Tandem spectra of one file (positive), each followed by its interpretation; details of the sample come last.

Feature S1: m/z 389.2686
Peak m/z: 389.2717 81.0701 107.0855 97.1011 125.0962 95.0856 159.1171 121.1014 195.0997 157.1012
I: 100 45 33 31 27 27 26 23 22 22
Not annotated. It comes off at 307 s.

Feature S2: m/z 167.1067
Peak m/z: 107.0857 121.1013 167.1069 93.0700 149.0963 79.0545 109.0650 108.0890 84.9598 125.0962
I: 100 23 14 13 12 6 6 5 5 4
Composition C10H15O2+; not identified further. It comes off at 297 s.
Peaks:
  m/z 79.0545 C6H7+
  m/z 93.0700 C7H9+
  m/z 107.0857 C8H11+
  m/z 109.0650 C7H9O+
  m/z 149.0963 C10H13O+
  m/z 167.1069 C10H15O2+ precursor

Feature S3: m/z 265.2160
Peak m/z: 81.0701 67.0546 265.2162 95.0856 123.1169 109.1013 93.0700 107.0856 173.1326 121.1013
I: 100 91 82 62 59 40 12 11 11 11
Composition C17H29O2+; not identified further. It comes off at 316 s.
Peaks:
  m/z 67.0546 C5H7+
  m/z 81.0701 C6H9+
  m/z 93.0700 C7H9+
  m/z 95.0856 C7H11+
  m/z 107.0856 C8H11+
  m/z 109.1013 C8H13+
  m/z 123.1169 C9H15+
  m/z 265.2162 C17H29O2+ precursor

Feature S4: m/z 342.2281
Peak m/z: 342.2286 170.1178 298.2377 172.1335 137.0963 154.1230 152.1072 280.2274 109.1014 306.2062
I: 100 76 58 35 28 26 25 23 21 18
Composition C18H32NO5+; not identified further. It comes off at 289 s.
Peaks:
  m/z 109.1014 C8H13+
  m/z 137.0963 C9H13O+
  m/z 152.1072 C9H14NO+
  m/z 154.1230 C9H16NO+
  m/z 170.1178 C9H16NO2+
  m/z 172.1335 C9H18NO2+
  m/z 280.2274 C17H30NO2+
  m/z 298.2377 C17H32NO3+
  m/z 306.2062 C18H28NO3+
  m/z 342.2286 C18H32NO5+ precursor

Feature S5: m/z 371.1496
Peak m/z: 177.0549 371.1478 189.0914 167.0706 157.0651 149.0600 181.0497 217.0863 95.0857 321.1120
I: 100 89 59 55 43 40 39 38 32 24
Composition C21H23O6+; not identified further. It comes off at 296 s.
Peaks:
  m/z 95.0857 C7H11+
  m/z 149.0600 C9H9O2+
  m/z 157.0651 C11H9O+
  m/z 167.0706 C9H11O3+
  m/z 177.0549 C10H9O3+
  m/z 181.0497 C9H9O4+
  m/z 189.0914 C12H13O2+
  m/z 217.0863 C13H13O3+
  m/z 321.1120 C20H17O4+
  m/z 371.1478 C21H23O6+ precursor

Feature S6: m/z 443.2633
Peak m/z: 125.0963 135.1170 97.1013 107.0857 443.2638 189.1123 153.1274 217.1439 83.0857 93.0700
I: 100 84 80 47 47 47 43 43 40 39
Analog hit: Sterebin A | CC(=O)C=CC1C(C)(O)C(O)C(O)C2C(C)(C)CCCC21C | [M+H]+ | delta +132.0423 | +C5H8O4. (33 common, 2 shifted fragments) Formula C23H38O8, [M+H]+. The scaffold is a hypothesis. It comes off at 303 s.
Peaks:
  m/z 83.0857 C6H11+
  m/z 93.0700 C7H9+
  m/z 97.1013 C7H13+
  m/z 107.0857 C8H11+
  m/z 135.1170 C10H15+
  m/z 189.1123 C9H17O4+
  m/z 443.2638 C23H39O8+ precursor

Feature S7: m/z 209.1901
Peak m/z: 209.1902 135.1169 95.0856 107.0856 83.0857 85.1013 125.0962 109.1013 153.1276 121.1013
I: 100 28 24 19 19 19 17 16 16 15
Composition C14H25O+; not identified further. It comes off at 319 s.
Peaks:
  m/z 83.0857 C6H11+
  m/z 85.1013 C6H13+
  m/z 95.0856 C7H11+
  m/z 107.0856 C8H11+
  m/z 109.1013 C8H13+
  m/z 135.1169 C10H15+
  m/z 153.1276 C10H17O+
  m/z 209.1902 C14H25O+ precursor

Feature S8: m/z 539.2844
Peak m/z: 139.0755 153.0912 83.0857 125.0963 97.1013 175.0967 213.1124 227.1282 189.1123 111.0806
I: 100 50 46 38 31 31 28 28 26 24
Composition C28H43O10+; not identified further. It comes off at 311 s.
Peaks:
  m/z 83.0857 C6H11+
  m/z 97.1013 C7H13+
  m/z 111.0806 C7H11O+
  m/z 139.0755 C8H11O2+
  m/z 153.0912 C9H13O2+
  m/z 175.0967 C8H15O4+
  m/z 189.1123 C9H17O4+
  m/z 213.1124 C11H17O4+
  m/z 227.1282 C12H19O4+

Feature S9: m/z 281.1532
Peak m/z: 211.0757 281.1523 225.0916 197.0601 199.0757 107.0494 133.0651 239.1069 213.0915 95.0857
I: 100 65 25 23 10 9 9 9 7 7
Composition C19H21O2+; not identified further. It comes off at 289 s.
Peaks:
  m/z 95.0857 C7H11+
  m/z 107.0494 C7H7O+
  m/z 133.0651 C9H9O+
  m/z 197.0601 C13H9O2+
  m/z 199.0757 C13H11O2+
  m/z 211.0757 C14H11O2+
  m/z 213.0915 C14H13O2+
  m/z 225.0916 C15H13O2+
  m/z 239.1069 C16H15O2+
  m/z 281.1523 C19H21O2+ precursor

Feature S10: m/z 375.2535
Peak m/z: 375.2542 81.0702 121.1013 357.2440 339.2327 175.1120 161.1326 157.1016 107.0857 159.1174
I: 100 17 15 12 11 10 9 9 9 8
Ion C23H35O4+, likely [M+H]+ of C23H34O4; structure open. It comes off at 282 s.
Peaks:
  m/z 81.0702 C6H9+
  m/z 107.0857 C8H11+
  m/z 157.1016 C12H13+
  m/z 159.1174 C12H15+
  m/z 161.1326 C12H17+
  m/z 175.1120 C12H15O+
  m/z 339.2327 C23H31O2+
  m/z 357.2440 C23H33O3+
  m/z 375.2542 C23H35O4+ precursor

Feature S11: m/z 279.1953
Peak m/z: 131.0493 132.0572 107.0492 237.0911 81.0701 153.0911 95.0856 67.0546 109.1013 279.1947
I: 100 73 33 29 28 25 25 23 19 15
Composition C17H27O3+; not identified further. It comes off at 294 s.
Peaks:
  m/z 67.0546 C5H7+
  m/z 81.0701 C6H9+
  m/z 95.0856 C7H11+
  m/z 107.0492 C7H7O+
  m/z 109.1013 C8H13+
  m/z 131.0493 C9H7O+
  m/z 132.0572 C9H8O+•
  m/z 153.0911 C9H13O2+
  m/z 279.1947 C17H27O3+ precursor

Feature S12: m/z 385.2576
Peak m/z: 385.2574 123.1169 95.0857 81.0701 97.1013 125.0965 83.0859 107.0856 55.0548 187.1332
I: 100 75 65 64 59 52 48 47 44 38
Tentative composition C21H37O6+. It comes off at 287 s.
Peaks:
  m/z 55.0548 C4H7+
  m/z 81.0701 C6H9+
  m/z 83.0859 C6H11+
  m/z 95.0857 C7H11+
  m/z 97.1013 C7H13+
  m/z 107.0856 C8H11+
  m/z 123.1169 C9H15+
  m/z 187.1332 C10H19O3+
  m/z 385.2574 C21H37O6+ precursor

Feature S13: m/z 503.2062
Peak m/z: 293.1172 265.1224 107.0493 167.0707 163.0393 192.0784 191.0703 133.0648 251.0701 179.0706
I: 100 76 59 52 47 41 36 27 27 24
Composition C30H31O7+; not identified further. It comes off at 314 s.
Peaks:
  m/z 107.0493 C7H7O+
  m/z 133.0648 C9H9O+
  m/z 163.0393 C9H7O3+
  m/z 167.0707 C9H11O3+
  m/z 179.0706 C10H11O3+
  m/z 191.0703 C11H11O3+
  m/z 192.0784 C11H12O3+•
  m/z 251.0701 C16H11O3+
  m/z 265.1224 C18H17O2+
  m/z 293.1172 C19H17O3+

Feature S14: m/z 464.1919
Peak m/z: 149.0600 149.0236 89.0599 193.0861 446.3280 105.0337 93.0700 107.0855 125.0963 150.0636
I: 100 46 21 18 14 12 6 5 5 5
Ion C23H30NO9+, likely [M+NH4]+ of C23H26O9; structure open. Class: Benzene and substituted derivatives. It comes off at 293 s.
Peaks:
  m/z 89.0599 C4H9O2+
  m/z 93.0700 C7H9+
  m/z 105.0337 C7H5O+
  m/z 107.0855 C8H11+
  m/z 149.0236 C8H5O3+
  m/z 149.0600 C9H9O2+
  m/z 193.0861 C11H13O3+
Possible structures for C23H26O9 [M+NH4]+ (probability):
  O=C(OCCOCCOC(=O)c1ccccc1C(=O)OCCOCCO)c1ccccc1 (in silico), p=23%
  other, p=77%

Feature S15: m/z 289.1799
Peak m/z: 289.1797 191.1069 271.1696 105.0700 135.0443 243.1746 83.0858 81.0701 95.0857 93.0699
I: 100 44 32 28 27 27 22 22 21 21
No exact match. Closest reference: FA 18:4;O ([M+H-H2O]+ 275.2006), shifted by +13.9793 (+O -H2). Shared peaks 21, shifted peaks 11. That gives C18H25O3+. The scaffold is a hypothesis. It comes off at 284 s.
Peaks:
  m/z 81.0701 C6H9+
  m/z 83.0858 C6H11+
  m/z 93.0699 C7H9+
  m/z 95.0857 C7H11+
  m/z 105.0700 C8H9+
  m/z 135.0443 C8H7O2+
  m/z 243.1746 C17H23O+
  m/z 271.1696 C18H23O2+
  m/z 289.1797 C18H25O3+ precursor

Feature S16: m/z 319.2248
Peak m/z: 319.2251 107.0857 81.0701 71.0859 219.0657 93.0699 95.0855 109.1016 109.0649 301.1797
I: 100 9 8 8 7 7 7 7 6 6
Composition C18H32NaO3+; not identified further. This ion alone may not settle the call. It comes off at 310 s.
Peaks:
  m/z 71.0859 C5H11+
  m/z 81.0701 C6H9+
  m/z 93.0699 C7H9+
  m/z 95.0855 C7H11+
  m/z 107.0857 C8H11+
  m/z 109.0649 C7H9O+
  m/z 109.1016 C8H13+
  m/z 319.2251 C18H32NaO3+ precursor

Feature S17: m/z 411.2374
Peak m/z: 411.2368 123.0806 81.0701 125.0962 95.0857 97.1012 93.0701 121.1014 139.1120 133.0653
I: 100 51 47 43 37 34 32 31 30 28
Composition C22H35O7+; not identified further. This ion alone may not settle the call. It comes off at 288 s.
Peaks:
  m/z 81.0701 C6H9+
  m/z 93.0701 C7H9+
  m/z 95.0857 C7H11+
  m/z 97.1012 C7H13+
  m/z 123.0806 C8H11O+
  m/z 133.0653 C9H9O+
  m/z 139.1120 C9H15O+
  m/z 411.2368 C22H35O7+ precursor

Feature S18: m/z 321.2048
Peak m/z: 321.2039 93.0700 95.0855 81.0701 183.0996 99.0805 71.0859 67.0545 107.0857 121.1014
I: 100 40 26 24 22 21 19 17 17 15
Unknown. It comes off at 309 s.

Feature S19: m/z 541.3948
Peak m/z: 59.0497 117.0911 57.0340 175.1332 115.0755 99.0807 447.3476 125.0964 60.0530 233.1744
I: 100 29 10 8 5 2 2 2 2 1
Putatively PPG (9) (C27H56O10, [M+H]+): CC(O)COC(C)COC(C)COC(C)COC(C)COC(C)COC(C)COC(C)COC(C)CO. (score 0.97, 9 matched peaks). It comes off at 293 s.
Peaks:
  m/z 57.0340 C3H5O+
  m/z 59.0497 C3H7O+
  m/z 99.0807 C6H11O+
  m/z 115.0755 C6H11O2+
  m/z 117.0911 C6H13O2+
  m/z 175.1332 C9H19O3+
  m/z 233.1744 C12H25O4+

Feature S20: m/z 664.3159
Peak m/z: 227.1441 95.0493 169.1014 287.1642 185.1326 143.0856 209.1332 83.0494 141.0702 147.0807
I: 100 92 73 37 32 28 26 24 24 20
Ion C30H50NO15+, likely [M+NH4]+ of C30H46O15; structure open. It comes off at 300 s.
Peaks:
  m/z 83.0494 C5H7O+
  m/z 95.0493 C6H7O+
  m/z 141.0702 C11H9+
  m/z 143.0856 C11H11+
  m/z 147.0807 C10H11O+
  m/z 169.1014 C13H13+
  m/z 185.1326 C14H17+
  m/z 209.1332 C16H17+
  m/z 227.1441 C16H19O+
  m/z 287.1642 C18H23O3+

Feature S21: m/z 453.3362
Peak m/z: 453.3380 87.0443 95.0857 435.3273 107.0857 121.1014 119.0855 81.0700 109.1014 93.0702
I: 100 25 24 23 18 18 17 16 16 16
Composition C30H45O3+; not identified further. It comes off at 295 s.
Peaks:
  m/z 81.0700 C6H9+
  m/z 87.0443 C4H7O2+
  m/z 93.0702 C7H9+
  m/z 95.0857 C7H11+
  m/z 107.0857 C8H11+
  m/z 109.1014 C8H13+
  m/z 119.0855 C9H11+
  m/z 435.3273 C30H43O2+
  m/z 453.3380 C30H45O3+ precursor

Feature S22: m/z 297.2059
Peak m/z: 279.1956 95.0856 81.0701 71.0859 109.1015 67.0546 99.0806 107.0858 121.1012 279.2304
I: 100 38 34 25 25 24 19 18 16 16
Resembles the [M+H]+ spectrum of FA 18:3;O (m/z 295.2268); the precursor differs by +O -CH2. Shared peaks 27, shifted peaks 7. That gives C17H28O4 ([M+H]+). Treat the relationship as a lead only. It comes off at 302 s.
Peaks:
  m/z 67.0546 C5H7+
  m/z 71.0859 C5H11+
  m/z 81.0701 C6H9+
  m/z 95.0856 C7H11+
  m/z 99.0806 C6H11O+
  m/z 107.0858 C8H11+
  m/z 109.1015 C8H13+
  m/z 279.1956 C17H27O3+

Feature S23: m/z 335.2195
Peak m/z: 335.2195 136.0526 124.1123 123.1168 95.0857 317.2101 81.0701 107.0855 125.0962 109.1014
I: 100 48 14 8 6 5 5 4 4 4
Composition C18H32NaO4+; not identified further. This ion alone may not settle the call. It comes off at 320 s.
Peaks:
  m/z 81.0701 C6H9+
  m/z 95.0857 C7H11+
  m/z 107.0855 C8H11+
  m/z 109.1014 C8H13+
  m/z 123.1168 C9H15+
  m/z 136.0526 C8H8O2+•
  m/z 317.2101 C18H30NaO3+
  m/z 335.2195 C18H32NaO4+ precursor

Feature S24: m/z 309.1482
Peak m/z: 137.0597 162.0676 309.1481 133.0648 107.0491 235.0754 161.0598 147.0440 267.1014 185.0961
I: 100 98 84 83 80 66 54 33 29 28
Composition C20H21O3+; not identified further. It comes off at 306 s.
Peaks:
  m/z 107.0491 C7H7O+
  m/z 133.0648 C9H9O+
  m/z 137.0597 C8H9O2+
  m/z 147.0440 C9H7O2+
  m/z 161.0598 C10H9O2+
  m/z 162.0676 C10H10O2+•
  m/z 185.0961 C13H13O+
  m/z 235.0754 C16H11O2+
  m/z 267.1014 C17H15O3+
  m/z 309.1481 C20H21O3+ precursor

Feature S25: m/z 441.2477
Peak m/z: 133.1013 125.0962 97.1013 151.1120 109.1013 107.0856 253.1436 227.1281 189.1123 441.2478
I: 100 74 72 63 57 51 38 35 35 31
Tentative composition C23H37O8+. Possibly formed in the source. It comes off at 301 s.
Peaks:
  m/z 97.1013 C7H13+
  m/z 107.0856 C8H11+
  m/z 109.1013 C8H13+
  m/z 133.1013 C10H13+
  m/z 151.1120 C10H15O+
  m/z 189.1123 C9H17O4+
  m/z 227.1281 C12H19O4+
  m/z 253.1436 C14H21O4+
  m/z 441.2478 C23H37O8+ precursor

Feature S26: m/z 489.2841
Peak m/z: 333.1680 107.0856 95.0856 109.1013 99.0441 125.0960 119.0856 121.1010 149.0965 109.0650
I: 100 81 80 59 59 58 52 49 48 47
Level 4: C26H42NaO7+. It comes off at 297 s.
Peaks:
  m/z 95.0856 C7H11+
  m/z 99.0441 C5H7O2+
  m/z 107.0856 C8H11+
  m/z 109.0650 C7H9O+
  m/z 109.1013 C8H13+
  m/z 119.0856 C9H11+
  m/z 149.0965 C10H13O+
  m/z 333.1680 C17H26NaO5+

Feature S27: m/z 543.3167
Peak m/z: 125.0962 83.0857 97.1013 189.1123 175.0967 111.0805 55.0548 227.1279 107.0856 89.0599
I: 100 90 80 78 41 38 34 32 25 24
Composition C28H47O10+; not identified further. This ion alone may not settle the call. It comes off at 317 s.
Peaks:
  m/z 55.0548 C4H7+
  m/z 83.0857 C6H11+
  m/z 89.0599 C4H9O2+
  m/z 97.1013 C7H13+
  m/z 107.0856 C8H11+
  m/z 111.0805 C7H11O+
  m/z 175.0967 C8H15O4+
  m/z 189.1123 C9H17O4+
  m/z 227.1279 C12H19O4+

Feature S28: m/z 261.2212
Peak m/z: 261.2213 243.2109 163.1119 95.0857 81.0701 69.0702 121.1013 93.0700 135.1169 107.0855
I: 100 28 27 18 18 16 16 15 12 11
Composition C18H29O+; not identified further. It comes off at 313 s.
Peaks:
  m/z 69.0702 C5H9+
  m/z 81.0701 C6H9+
  m/z 93.0700 C7H9+
  m/z 95.0857 C7H11+
  m/z 107.0855 C8H11+
  m/z 135.1169 C10H15+
  m/z 163.1119 C11H15O+
  m/z 243.2109 C18H27+
  m/z 261.2213 C18H29O+ precursor

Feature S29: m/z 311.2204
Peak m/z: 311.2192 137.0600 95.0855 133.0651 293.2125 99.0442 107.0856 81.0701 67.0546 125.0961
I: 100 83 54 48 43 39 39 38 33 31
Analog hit: 8-hydroxy-8-(3-octyloxiran-2-yl)octanoic acid | CCCCCCCCC1OC1C(O)CCCCCCC(=O)O | [M+H-H2O]+ | delta +13.9793 | +O -H2. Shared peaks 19, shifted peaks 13. That gives C18H31O4+. The scaffold is a hypothesis. It comes off at 302 s.
Peaks:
  m/z 67.0546 C5H7+
  m/z 81.0701 C6H9+
  m/z 95.0855 C7H11+
  m/z 99.0442 C5H7O2+
  m/z 107.0856 C8H11+
  m/z 133.0651 C9H9O+
  m/z 137.0600 C8H9O2+
  m/z 293.2125 C18H29O3+
  m/z 311.2192 C18H31O4+ precursor

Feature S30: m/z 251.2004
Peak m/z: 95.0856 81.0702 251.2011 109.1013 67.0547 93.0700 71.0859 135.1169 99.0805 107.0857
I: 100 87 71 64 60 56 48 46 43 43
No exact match. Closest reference: FA 18:2;O ([M+H-H2O]+ 279.2319), shifted by -28.0313 (-C2H4). (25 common, 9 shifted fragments) Ion formula C16H27O2+. The scaffold is a hypothesis. It comes off at 312 s.
Peaks:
  m/z 67.0547 C5H7+
  m/z 71.0859 C5H11+
  m/z 81.0702 C6H9+
  m/z 93.0700 C7H9+
  m/z 95.0856 C7H11+
  m/z 99.0805 C6H11O+
  m/z 107.0857 C8H11+
  m/z 109.1013 C8H13+
  m/z 135.1169 C10H15+
  m/z 251.2011 C16H27O2+ precursor

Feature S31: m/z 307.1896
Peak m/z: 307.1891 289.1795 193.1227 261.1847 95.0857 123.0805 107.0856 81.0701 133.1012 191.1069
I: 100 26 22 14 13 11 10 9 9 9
Composition C18H27O4+; not identified further. It comes off at 283 s.
Peaks:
  m/z 81.0701 C6H9+
  m/z 95.0857 C7H11+
  m/z 107.0856 C8H11+
  m/z 123.0805 C8H11O+
  m/z 133.1012 C10H13+
  m/z 191.1069 C12H15O2+
  m/z 193.1227 C12H17O2+
  m/z 261.1847 C17H25O2+
  m/z 289.1795 C18H25O3+
  m/z 307.1891 C18H27O4+ precursor

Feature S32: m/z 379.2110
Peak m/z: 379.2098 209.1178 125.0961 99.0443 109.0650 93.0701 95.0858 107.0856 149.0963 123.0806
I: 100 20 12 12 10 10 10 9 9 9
Composition C21H31O6+; not identified further. It comes off at 282 s.
Peaks:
  m/z 93.0701 C7H9+
  m/z 95.0858 C7H11+
  m/z 99.0443 C5H7O2+
  m/z 107.0856 C8H11+
  m/z 109.0650 C7H9O+
  m/z 123.0806 C8H11O+
  m/z 149.0963 C10H13O+
  m/z 209.1178 C12H17O3+
  m/z 379.2098 C21H31O6+ precursor

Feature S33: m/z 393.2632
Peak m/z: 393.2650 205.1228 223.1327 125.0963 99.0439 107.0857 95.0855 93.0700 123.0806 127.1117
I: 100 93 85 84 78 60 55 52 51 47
Composition C23H37O5+; not identified further. It comes off at 303 s.
Peaks:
  m/z 93.0700 C7H9+
  m/z 95.0855 C7H11+
  m/z 99.0439 C5H7O2+
  m/z 107.0857 C8H11+
  m/z 123.0806 C8H11O+
  m/z 127.1117 C8H15O+
  m/z 205.1228 C13H17O2+
  m/z 223.1327 C13H19O3+
  m/z 393.2650 C23H37O5+ precursor

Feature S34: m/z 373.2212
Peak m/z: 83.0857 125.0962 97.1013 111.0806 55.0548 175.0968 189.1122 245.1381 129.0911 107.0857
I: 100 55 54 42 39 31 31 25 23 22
Tentative composition C19H33O7+. It comes off at 317 s.
Peaks:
  m/z 55.0548 C4H7+
  m/z 83.0857 C6H11+
  m/z 97.1013 C7H13+
  m/z 107.0857 C8H11+
  m/z 111.0806 C7H11O+
  m/z 129.0911 C7H13O2+
  m/z 175.0968 C8H15O4+
  m/z 189.1122 C9H17O4+
  m/z 245.1381 C12H21O5+

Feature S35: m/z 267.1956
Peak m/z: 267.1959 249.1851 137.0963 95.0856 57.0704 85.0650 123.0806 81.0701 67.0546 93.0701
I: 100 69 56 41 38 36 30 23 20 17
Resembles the [M+H]+ spectrum of FA 18:3;O (m/z 295.2268); the precursor differs by -C2H4. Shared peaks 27, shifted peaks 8. Ion C16H27O3+, neutral C16H26O3. Suggests C2H4 fewer (chain two carbons shorter). The scaffold is a hypothesis. It comes off at 314 s.
Peaks:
  m/z 57.0704 C4H9+
  m/z 67.0546 C5H7+
  m/z 81.0701 C6H9+
  m/z 85.0650 C5H9O+
  m/z 93.0701 C7H9+
  m/z 95.0856 C7H11+
  m/z 123.0806 C8H11O+
  m/z 137.0963 C9H13O+
  m/z 249.1851 C16H25O2+
  m/z 267.1959 C16H27O3+ precursor

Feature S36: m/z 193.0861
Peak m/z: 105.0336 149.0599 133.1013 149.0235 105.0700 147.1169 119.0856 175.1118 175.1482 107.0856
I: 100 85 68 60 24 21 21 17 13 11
Composition C11H13O3+; not identified further. It comes off at 292 s.
Peaks:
  m/z 105.0336 C7H5O+
  m/z 105.0700 C8H9+
  m/z 107.0856 C8H11+
  m/z 119.0856 C9H11+
  m/z 149.0235 C8H5O3+
  m/z 149.0599 C9H9O2+

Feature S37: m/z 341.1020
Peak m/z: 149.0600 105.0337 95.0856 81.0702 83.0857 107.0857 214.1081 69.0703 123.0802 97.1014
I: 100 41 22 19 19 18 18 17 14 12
Tentative composition C19H17O6+. It comes off at 294 s.
Peaks:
  m/z 69.0703 C5H9+
  m/z 81.0702 C6H9+
  m/z 95.0856 C7H11+
  m/z 105.0337 C7H5O+
  m/z 107.0857 C8H11+
  m/z 123.0802 C8H11O+
  m/z 149.0600 C9H9O2+

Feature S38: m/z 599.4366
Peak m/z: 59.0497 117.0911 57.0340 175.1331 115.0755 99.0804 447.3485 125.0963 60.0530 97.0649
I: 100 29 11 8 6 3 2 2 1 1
C30H62O11, seen as [M+H]+. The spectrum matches PPG (10), CC(O)COC(C)COC(C)COC(C)COC(C)COC(C)COC(C)COC(C)COC(C)COC(C)CO (MSI level 2). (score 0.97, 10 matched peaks). It comes off at 314 s.
Peaks:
  m/z 57.0340 C3H5O+
  m/z 59.0497 C3H7O+
  m/z 99.0804 C6H11O+
  m/z 115.0755 C6H11O2+
  m/z 117.0911 C6H13O2+
  m/z 175.1331 C9H19O3+

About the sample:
MS platform: Q Exactive
Study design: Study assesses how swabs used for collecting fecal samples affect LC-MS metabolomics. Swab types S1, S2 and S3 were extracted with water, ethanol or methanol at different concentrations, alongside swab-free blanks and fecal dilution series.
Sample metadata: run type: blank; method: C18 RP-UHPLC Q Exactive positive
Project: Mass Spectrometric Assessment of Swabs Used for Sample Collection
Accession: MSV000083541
